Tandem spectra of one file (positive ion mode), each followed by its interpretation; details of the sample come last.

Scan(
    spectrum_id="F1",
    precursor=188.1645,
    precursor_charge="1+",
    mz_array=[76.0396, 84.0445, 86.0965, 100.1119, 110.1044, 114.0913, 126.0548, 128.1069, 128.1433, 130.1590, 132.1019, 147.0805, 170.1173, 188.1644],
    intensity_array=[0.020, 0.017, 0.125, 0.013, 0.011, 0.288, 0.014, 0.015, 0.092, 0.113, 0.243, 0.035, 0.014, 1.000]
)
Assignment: Peaks explained: 132.1019 C6H14NO2+, 130.1590 C8H20N+, 128.1433 C8H18N+, 114.0913 C6H12NO+, 86.0965 C5H12N+, 76.0396 C2H6NO2+. Likely formula C10H21NO2 ([M+H]+, ion C10H22NO2+). Class: Carboxylic acids and derivatives. Eluted at 5.1 min.
Possible structures for C10H21NO2 [M+H]+ (probability): N,N-dibutyl-2-hydroxyacetamide, CCCCN(CCCC)C(=O)CO (0.41); something else (0.59)

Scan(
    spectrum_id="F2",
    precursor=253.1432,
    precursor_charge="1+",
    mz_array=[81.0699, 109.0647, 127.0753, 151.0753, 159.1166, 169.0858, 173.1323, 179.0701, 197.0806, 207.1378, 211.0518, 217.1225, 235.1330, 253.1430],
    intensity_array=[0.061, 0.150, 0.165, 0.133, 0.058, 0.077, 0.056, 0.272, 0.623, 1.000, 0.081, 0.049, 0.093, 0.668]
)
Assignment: Assigned ions: 207.1378 C13H19O2+, 197.0806 C10H13O4+, 179.0701 C10H11O3+, 127.0753 C7H11O2+. Likely formula C14H20O4 ([M+H]+, ion C14H21O4+). Eluted at 5.2 min.

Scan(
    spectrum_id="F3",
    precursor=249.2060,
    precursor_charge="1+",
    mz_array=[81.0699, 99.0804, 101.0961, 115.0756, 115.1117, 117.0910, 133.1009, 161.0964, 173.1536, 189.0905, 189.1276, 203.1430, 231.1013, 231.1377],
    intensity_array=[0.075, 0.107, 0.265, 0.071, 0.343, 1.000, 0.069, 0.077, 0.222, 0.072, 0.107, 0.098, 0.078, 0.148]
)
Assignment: Peaks explained: 117.0910 C6H13O2+, 115.1117 C7H15O+, 101.0961 C6H13O+. Likely formula C13H28O4 ([M+H]+, ion C13H29O4+). Class: Organooxygen compounds. Eluted at 5.2 min.

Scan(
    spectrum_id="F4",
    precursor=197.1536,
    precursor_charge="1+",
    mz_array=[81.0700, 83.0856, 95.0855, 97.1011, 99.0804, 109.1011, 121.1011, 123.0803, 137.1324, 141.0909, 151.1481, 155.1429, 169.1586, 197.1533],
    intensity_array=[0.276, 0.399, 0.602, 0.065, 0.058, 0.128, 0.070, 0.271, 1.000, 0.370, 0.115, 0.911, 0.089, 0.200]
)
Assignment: Assigned ions: 155.1429 C10H19O+, 137.1324 C10H17+, 95.0855 C7H11+. Composition C12H21O2+; not identified further. Eluted at 5.2 min.

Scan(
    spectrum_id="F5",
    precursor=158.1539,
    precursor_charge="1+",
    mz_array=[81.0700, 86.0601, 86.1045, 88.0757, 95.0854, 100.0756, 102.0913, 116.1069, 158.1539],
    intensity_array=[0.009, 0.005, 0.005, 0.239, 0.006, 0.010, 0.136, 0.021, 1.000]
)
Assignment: Main product ions: 116.1069 C6H14NO+, 102.0913 C5H12NO+, 88.0757 C4H10NO+. Likely formula C9H19NO ([M+H]+, ion C9H20NO+). Eluted at 5.2 min.
Possible structures for C9H19NO [M+H]+ (probability): Nonanamide, CCCCCCCCC(N)=O (0.30); something else (0.70)

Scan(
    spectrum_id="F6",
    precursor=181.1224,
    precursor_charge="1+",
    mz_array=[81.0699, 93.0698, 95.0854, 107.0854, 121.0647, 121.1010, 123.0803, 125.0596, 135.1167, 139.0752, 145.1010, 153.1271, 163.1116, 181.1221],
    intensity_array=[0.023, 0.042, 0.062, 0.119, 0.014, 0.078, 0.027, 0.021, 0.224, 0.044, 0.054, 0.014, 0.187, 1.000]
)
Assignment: The precursor loses H2O (water) to 163.1116, CH2O2 (formic acid (or H2O + CO)) to 135.1167, C3H6O2 (methyl acetate or propionic acid) to 107.0854. [M+H]+ of Dihydroactinidiolide (C11H16O2); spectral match. CC1(C)CCCC2(C)OC(=O)C=C12. Class: Organoheterocyclic compounds / Benzofurans. Eluted at 5.2 min.

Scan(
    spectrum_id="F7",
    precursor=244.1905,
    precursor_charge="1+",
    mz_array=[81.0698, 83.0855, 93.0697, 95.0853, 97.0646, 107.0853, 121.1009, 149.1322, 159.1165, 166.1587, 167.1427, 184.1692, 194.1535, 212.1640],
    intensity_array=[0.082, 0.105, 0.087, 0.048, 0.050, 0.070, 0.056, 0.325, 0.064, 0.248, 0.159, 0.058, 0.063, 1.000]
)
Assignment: Assigned ions: 212.1640 C12H22NO2+, 167.1427 C11H19O+, 166.1587 C11H20N+, 149.1322 C11H17+. Likely formula C13H25NO3 ([M+H]+, ion C13H26NO3+). Class: Fatty Acyls. Eluted at 5.2 min.

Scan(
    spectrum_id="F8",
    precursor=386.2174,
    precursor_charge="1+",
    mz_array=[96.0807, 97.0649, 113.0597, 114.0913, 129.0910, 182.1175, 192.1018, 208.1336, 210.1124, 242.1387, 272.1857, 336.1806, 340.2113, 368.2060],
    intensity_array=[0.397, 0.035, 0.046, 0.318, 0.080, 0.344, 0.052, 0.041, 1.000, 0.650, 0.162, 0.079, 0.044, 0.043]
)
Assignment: Main product ions: 242.1387 C12H20NO4+, 210.1124 C11H16NO3+. Likely formula C19H31NO7 ([M+H]+, ion C19H32NO7+). Eluted at 5.2 min.

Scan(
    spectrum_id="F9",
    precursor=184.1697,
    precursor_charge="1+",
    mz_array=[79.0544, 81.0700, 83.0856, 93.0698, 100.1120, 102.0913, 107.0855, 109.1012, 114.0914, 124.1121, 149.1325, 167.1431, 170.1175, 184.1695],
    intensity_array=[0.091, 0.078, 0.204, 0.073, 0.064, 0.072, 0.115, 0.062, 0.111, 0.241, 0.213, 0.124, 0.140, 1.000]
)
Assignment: Fragment formulas: 149.1325 C11H17+, 124.1121 C8H14N+, 83.0856 C6H11+. Likely formula C11H21NO ([M+H]+, ion C11H22NO+). Eluted at 5.2 min.

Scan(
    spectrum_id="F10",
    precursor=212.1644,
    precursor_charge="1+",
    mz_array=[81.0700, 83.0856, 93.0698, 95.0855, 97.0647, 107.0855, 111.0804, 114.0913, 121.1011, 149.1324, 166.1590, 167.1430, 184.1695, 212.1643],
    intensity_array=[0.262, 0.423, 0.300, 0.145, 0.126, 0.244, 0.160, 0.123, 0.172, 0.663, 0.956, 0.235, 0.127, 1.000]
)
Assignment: Fragment formulas: 166.1590 C11H20N+, 149.1324 C11H17+, 107.0855 C8H11+, 93.0698 C7H9+, 83.0856 C6H11+, 81.0700 C6H9+. Composition C12H22NO2+; not identified further. Co-elutes with F7, which gives this ion as a fragment: possibly formed in the source. Eluted at 5.2 min.

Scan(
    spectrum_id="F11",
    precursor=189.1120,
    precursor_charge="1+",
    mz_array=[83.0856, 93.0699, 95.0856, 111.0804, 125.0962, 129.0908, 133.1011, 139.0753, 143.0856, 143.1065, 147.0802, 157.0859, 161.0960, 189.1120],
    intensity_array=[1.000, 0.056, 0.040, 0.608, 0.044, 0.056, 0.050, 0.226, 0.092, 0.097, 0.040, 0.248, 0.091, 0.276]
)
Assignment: Composition C9H17O4+; not identified further. Eluted at 5.3 min.

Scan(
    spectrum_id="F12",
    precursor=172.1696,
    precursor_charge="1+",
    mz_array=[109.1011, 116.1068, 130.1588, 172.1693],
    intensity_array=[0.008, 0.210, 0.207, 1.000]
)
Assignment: Peaks explained: 130.1588 C8H20N+, 116.1068 C6H14NO+. Likely formula C10H21NO ([M+H]+, ion C10H22NO+). Class: Carboxylic acids and derivatives. Eluted at 5.3 min.
Possible structures for C10H21NO [M+H]+ (probability): N,N-Dibutylacetamide, CCCCN(CCCC)C(C)=O (0.17); something else (0.83)

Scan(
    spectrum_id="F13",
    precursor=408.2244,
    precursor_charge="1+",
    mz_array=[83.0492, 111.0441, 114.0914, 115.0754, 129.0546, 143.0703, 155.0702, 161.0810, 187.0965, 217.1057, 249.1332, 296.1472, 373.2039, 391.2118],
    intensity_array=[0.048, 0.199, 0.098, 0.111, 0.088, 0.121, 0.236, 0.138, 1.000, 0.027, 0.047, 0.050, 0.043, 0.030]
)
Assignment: Main product ions: 187.0965 C9H15O4+, 161.0810 C7H13O4+, 155.0702 C8H11O3+, 111.0441 C6H7O2+. Likely formula C18H30O9 ([M+NH4]+, ion C18H34NO9+). Class: Carboxylic acids and derivatives. Eluted at 5.3 min.
Possible structures for C18H30O9 [M+NH4]+ (probability): COC(=O)CCCCC(=O)OCCOCCOC(=O)CCCCC(=O)OC (in silico) (0.16); CCCC(C(=O)OC)C(=O)OCCOCCOC(=O)C(CCC)C(=O)OC (0.05); COC(=O)C(C(=O)OCCOCCOC(=O)C(C(=O)OC)C(C)C)C(C)C (0.05); something else (0.74)

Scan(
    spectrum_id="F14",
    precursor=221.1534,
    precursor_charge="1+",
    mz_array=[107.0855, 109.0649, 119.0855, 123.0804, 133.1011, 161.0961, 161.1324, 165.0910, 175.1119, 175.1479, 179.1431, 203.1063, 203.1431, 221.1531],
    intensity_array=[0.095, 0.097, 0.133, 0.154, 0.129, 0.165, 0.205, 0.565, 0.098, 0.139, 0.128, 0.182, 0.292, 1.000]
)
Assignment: Peaks explained: 203.1431 C14H19O+, 165.0910 C10H13O2+. Composition C14H21O2+; not identified further. Eluted at 5.4 min.

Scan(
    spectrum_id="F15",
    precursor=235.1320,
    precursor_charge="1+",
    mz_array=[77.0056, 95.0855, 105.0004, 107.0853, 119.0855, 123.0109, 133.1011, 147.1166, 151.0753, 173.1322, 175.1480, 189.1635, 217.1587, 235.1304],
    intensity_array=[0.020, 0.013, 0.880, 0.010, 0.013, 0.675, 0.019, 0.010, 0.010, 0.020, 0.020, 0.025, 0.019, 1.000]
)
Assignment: Not annotated. Eluted at 5.4 min.

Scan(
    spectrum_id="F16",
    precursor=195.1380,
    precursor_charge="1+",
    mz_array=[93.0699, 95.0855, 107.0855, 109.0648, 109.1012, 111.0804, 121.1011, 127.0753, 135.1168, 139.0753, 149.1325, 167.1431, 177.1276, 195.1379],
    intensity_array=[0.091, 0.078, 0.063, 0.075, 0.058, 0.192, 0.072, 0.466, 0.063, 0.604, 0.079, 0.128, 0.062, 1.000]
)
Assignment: Composition C12H19O2+; not identified further. Eluted at 5.4 min.

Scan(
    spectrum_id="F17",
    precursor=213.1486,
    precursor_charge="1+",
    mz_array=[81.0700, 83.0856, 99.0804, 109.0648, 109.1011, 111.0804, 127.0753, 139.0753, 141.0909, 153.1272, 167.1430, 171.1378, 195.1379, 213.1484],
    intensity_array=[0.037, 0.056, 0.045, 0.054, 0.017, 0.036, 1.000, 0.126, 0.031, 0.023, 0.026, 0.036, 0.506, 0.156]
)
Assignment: Main product ions: 195.1379 C12H19O2+, 139.0753 C8H11O2+, 127.0753 C7H11O2+, 109.0648 C7H9O+, 99.0804 C6H11O+, 83.0856 C6H11+. Composition C12H21O3+; not identified further. Eluted at 5.4 min.

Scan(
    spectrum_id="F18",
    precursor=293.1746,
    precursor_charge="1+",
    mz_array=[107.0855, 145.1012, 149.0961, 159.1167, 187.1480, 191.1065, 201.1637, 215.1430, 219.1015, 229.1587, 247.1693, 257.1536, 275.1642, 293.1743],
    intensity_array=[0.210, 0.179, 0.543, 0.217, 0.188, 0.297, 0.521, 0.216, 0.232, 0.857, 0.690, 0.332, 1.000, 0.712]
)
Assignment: Fragment formulas: 275.1642 C17H23O3+, 247.1693 C16H23O2+, 229.1587 C16H21O+. Composition C17H25O4+; not identified further. Eluted at 5.4 min.

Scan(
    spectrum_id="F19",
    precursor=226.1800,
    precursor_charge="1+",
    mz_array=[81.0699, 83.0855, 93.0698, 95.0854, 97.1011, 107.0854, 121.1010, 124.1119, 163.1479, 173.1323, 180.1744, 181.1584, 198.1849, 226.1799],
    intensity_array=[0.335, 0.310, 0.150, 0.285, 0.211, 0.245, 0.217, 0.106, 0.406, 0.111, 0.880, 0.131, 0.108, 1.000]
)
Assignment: Assigned ions: 180.1744 C12H22N+, 163.1479 C12H19+, 83.0855 C6H11+, 81.0699 C6H9+. Level 3: related to the [M+H-H2O]+ ion of Brassylic acid, O=C(O)CCCCCCCCCCCC(=O)O, with +HN -O (-0.9840 Da). Ion formula C13H24NO2+. Probably O replaced by NH (such as acid to amide); the site is not known. Treat the relationship as a lead only. Eluted at 5.4 min.

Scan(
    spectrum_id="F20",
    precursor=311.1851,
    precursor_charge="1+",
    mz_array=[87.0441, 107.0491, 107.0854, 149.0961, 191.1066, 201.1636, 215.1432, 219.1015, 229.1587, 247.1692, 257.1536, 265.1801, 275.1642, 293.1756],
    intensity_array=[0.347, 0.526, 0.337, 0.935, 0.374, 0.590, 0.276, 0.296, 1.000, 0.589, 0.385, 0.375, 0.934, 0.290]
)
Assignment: Peaks explained: 275.1642 C17H23O3+, 229.1587 C16H21O+, 149.0961 C10H13O+. Composition C17H27O5+; not identified further. Eluted at 5.4 min.

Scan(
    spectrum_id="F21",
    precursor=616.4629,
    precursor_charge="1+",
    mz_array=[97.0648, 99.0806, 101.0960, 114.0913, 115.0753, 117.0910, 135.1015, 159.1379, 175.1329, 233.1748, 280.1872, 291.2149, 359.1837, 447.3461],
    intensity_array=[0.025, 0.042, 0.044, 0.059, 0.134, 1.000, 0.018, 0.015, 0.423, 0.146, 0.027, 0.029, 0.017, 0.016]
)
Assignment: Assigned ions: 175.1329 C9H19O3+, 117.0910 C6H13O2+. PPG (10), CC(O)COC(C)COC(C)COC(C)COC(C)COC(C)COC(C)COC(C)COC(C)COC(C)CO or a close isomer (C30H62O11, [M+NH4]+). Class: Organooxygen compounds. Eluted at 5.5 min.
Possible structures for C30H62O11 [M+NH4]+ (probability): PPG (10), CC(O)COC(C)COC(C)COC(C)COC(C)COC(C)COC(C)COC(C)COC(C)COC(C)CO (0.48); CC(O)COC(C)COC(C)COC(C)COC(C)COCC(C)OCC(C)OCC(C)OCC(C)OCC(C)O (0.10); something else (0.42)

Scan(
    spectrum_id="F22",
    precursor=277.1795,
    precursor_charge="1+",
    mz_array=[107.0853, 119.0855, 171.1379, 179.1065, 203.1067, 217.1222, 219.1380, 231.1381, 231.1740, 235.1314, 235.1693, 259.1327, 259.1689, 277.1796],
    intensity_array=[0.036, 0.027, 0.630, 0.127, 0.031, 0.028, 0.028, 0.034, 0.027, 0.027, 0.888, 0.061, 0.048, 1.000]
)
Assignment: Main product ions: 259.1689 C17H23O2+, 235.1693 C15H23O2+, 179.1065 C11H15O2+, 171.1379 C10H19O2+. Composition C17H25O3+; not identified further. Eluted at 5.5 min.

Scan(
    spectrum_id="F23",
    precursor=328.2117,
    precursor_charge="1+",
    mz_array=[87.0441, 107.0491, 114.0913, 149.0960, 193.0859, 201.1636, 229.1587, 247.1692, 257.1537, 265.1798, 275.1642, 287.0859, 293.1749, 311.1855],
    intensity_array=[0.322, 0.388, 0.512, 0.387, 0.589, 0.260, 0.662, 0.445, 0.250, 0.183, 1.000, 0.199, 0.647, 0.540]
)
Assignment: Main product ions: 275.1642 C17H23O3+, 229.1587 C16H21O+. Composition C17H30NO5+; not identified further. Eluted at 5.5 min.

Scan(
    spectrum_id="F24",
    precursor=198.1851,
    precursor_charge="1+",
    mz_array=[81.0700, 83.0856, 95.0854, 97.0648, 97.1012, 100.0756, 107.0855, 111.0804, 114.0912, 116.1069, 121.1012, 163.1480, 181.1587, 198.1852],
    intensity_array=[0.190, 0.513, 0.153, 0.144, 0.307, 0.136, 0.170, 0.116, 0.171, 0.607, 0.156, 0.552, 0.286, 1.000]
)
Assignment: Assigned ions: 181.1587 C12H21O+, 163.1480 C12H19+, 97.1012 C7H13+, 83.0856 C6H11+. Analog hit: 3-hydroxylauric acid | CCCCCCCCCC(O)CC(=O)O | [M+H-H2O]+ | delta -0.9840 | +HN -O. Ion formula C12H24NO+. Likely change: O replaced by NH (such as acid to amide). The formula is firmer than the structure. Eluted at 5.5 min.

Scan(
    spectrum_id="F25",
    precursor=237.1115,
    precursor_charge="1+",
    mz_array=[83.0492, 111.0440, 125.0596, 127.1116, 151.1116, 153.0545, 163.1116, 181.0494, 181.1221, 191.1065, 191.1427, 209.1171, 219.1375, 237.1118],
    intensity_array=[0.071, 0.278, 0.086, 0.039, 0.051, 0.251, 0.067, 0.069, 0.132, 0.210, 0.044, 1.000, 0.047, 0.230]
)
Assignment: Fragments: 209.1171 C12H17O3+, 191.1065 C12H15O2+, 153.0545 C8H9O3+, 111.0440 C6H7O2+. Composition C13H17O4+; not identified further. May be an in-source fragment. Eluted at 5.5 min.

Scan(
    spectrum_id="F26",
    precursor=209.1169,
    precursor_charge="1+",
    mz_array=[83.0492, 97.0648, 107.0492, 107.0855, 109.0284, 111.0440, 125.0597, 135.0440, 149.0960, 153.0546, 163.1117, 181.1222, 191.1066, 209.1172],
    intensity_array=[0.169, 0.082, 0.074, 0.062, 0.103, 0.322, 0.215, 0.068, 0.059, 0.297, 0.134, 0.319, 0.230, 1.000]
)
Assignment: Main product ions: 181.1222 C11H17O2+, 111.0440 C6H7O2+. Composition C12H17O3+; not identified further. Eluted at 5.5 min.

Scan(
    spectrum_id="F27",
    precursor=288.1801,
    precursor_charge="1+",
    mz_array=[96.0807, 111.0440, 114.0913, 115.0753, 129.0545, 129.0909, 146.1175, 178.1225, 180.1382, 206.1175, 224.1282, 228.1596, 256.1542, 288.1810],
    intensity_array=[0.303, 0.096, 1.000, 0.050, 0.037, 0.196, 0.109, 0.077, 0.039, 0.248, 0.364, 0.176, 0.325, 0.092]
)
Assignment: Peaks explained: 256.1542 C13H22NO4+, 224.1282 C12H18NO3+, 114.0913 C6H12NO+, 96.0807 C6H10N+. Likely formula C14H25NO5 ([M+H]+, ion C14H26NO5+). Eluted at 5.5 min.
Possible structures for C14H25NO5 [M+H]+ (probability): COC(=O)CCCCCNC(=O)CCCCCC(=O)O (in silico) (0.10); COC(=O)CCCCCNC(=O)CCCCC(=O)OC (in silico) (0.05); something else (0.85)

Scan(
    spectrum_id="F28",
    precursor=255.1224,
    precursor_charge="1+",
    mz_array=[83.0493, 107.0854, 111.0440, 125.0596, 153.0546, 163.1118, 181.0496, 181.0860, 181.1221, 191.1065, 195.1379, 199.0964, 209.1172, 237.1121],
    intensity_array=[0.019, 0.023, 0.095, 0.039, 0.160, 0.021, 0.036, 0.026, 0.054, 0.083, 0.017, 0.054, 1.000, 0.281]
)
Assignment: Peaks explained: 237.1121 C13H17O4+, 209.1172 C12H17O3+, 199.0964 C10H15O4+, 191.1065 C12H15O2+, 153.0546 C8H9O3+, 111.0440 C6H7O2+. Composition C13H19O5+; not identified further. May be an in-source fragment. Eluted at 5.5 min.

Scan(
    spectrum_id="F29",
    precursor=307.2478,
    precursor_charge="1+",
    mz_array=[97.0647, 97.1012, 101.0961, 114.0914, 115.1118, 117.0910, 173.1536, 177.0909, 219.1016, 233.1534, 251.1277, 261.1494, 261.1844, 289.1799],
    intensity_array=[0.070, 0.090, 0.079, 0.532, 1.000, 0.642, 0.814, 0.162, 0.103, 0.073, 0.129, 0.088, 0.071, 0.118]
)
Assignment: Fragment formulas: 173.1536 C10H21O2+, 117.0910 C6H13O2+, 115.1118 C7H15O+. Likely formula C16H34O5 ([M+H]+, ion C16H35O5+). Eluted at 5.5 min.

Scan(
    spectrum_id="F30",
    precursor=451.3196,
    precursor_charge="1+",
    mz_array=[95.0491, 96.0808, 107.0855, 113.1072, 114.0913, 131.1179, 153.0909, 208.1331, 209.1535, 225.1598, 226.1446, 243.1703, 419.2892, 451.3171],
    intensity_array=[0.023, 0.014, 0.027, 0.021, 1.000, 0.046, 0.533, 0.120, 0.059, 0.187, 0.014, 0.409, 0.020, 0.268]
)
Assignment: No confident match or formula. Eluted at 5.5 min.

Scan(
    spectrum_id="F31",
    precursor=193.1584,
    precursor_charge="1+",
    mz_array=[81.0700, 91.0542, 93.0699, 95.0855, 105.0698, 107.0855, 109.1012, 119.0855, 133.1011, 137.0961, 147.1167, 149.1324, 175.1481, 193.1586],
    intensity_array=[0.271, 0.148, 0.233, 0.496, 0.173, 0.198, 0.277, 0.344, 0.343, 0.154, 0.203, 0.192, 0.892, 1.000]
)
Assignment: Peaks explained: 175.1481 C13H19+, 133.1011 C10H13+, 119.0855 C9H11+, 109.1012 C8H13+, 95.0855 C7H11+, 81.0700 C6H9+. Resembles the [M+H-H2O]+ spectrum of FA 14:1 (m/z 209.1900); the precursor differs by -CH4. Ion formula C13H21O+. Treat the relationship as a lead only. Eluted at 5.5 min.

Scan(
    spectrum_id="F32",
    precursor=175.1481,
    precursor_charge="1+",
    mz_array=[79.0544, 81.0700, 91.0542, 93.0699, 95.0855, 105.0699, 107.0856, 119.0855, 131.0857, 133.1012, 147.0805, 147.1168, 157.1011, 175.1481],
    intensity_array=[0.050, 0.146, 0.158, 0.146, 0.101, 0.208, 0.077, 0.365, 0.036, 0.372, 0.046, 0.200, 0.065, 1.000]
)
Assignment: Fragment formulas: 133.1012 C10H13+, 119.0855 C9H11+. Composition C13H19+; not identified further. May be an in-source fragment. Eluted at 5.6 min.

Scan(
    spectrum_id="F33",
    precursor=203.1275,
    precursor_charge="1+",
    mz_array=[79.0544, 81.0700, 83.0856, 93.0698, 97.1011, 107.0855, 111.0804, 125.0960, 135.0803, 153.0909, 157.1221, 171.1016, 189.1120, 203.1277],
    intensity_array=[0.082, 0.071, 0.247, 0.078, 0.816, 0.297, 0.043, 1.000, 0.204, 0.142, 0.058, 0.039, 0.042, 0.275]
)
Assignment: Fragments: 125.0960 C8H13O+, 107.0855 C8H11+, 97.1011 C7H13+, 83.0856 C6H11+. Composition C10H19O4+; not identified further. May be an in-source fragment. Eluted at 5.6 min.

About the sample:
Source given for the study: environmental samples
Mass spectrometer: Q Exactive
Preparation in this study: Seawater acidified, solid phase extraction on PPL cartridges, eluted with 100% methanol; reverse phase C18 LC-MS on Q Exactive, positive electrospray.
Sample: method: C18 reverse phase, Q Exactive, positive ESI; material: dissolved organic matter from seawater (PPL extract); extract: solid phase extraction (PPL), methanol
Dataset: Lab ETNP 2017 and 2018
Keywords: DOM, marine metabolomes
Repository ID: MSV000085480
